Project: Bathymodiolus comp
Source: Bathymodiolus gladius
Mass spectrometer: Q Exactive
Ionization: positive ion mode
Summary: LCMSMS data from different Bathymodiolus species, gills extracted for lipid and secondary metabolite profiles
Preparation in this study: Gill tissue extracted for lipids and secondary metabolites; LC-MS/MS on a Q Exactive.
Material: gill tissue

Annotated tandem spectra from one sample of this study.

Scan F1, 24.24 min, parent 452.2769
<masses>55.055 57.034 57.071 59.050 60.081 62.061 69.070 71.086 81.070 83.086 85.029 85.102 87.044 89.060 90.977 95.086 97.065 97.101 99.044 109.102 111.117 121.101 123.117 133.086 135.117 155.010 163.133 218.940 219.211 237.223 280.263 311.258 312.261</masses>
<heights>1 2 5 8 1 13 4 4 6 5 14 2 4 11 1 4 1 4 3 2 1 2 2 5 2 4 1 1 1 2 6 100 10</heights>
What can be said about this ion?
Fragments are those of a lysophosphatidylethanolamine. Mass fits LPE 16:1, C21H42NO7P, as [M+H]+.
Fragment ions: 155.010 C3H8O5P+ | 133.086 C6H13O3+ | 97.101 C7H13+ | 95.086 C7H11+ | 89.060 C4H9O2+ | 85.029 C4H5O2+ | 83.086 C6H11+ | 81.070 C6H9+ | 71.086 C5H11+ | 69.070 C5H9+ | 62.061 C2H8NO+ | 59.050 C3H7O+ | 57.071 C4H9+

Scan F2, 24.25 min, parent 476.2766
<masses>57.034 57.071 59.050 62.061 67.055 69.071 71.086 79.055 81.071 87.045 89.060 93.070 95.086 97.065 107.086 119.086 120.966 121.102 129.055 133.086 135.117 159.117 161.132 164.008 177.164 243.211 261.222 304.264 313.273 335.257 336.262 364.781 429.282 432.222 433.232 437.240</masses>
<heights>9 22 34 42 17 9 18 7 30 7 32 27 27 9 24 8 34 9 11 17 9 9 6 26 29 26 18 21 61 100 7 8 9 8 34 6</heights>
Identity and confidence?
Level 3: LPE 18:3 | C23H42NO7P | [M+H]+.
Fragment ions: 304.264 C20H34NO+ loss of C3H9O6P | 261.222 C18H29O+ | 243.211 C18H27+ | 177.164 C13H21+ | 161.132 C12H17+ | 159.117 C12H15+ | 135.117 C10H15+ | 133.086 C6H13O3+ | 129.055 C6H9O3+ | 121.102 C9H13+ | 119.086 C9H11+ | 107.086 C8H11+ | 97.065 C6H9O+ | 95.086 C7H11+ | 93.070 C7H9+ | 89.060 C4H9O2+ | 87.045 C4H7O2+ | 81.071 C6H9+ | 79.055 C6H7+ | 71.086 C5H11+ | 69.071 C5H9+ | 67.055 C5H7+ | 62.061 C2H8NO+ | 59.050 C3H7O+ | 57.071 C4H9+ | 57.034 C3H5O+

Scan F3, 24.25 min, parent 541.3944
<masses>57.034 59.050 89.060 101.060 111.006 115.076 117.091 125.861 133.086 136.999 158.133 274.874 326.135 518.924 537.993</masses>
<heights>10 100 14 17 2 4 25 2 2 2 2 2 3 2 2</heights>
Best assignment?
PPG (9), CC(O)COC(C)COC(C)COC(C)COC(C)COC(C)COC(C)COC(C)COC(C)CO or a close isomer (C27H56O10, [M+H]+). Class: Organooxygen compounds. Confidence 0.91.
Candidates for C27H56O10 [M+H]+, with the chance of each: PPG (9), CC(O)COC(C)COC(C)COC(C)COC(C)COC(C)COC(C)COC(C)COC(C)CO (46%) | none of these (54%)
Fragment ions: 117.091 C6H13O2+ | 101.060 C5H9O2+ | 89.060 C4H9O2+ | 59.050 C3H7O+ | 57.034 C3H5O+
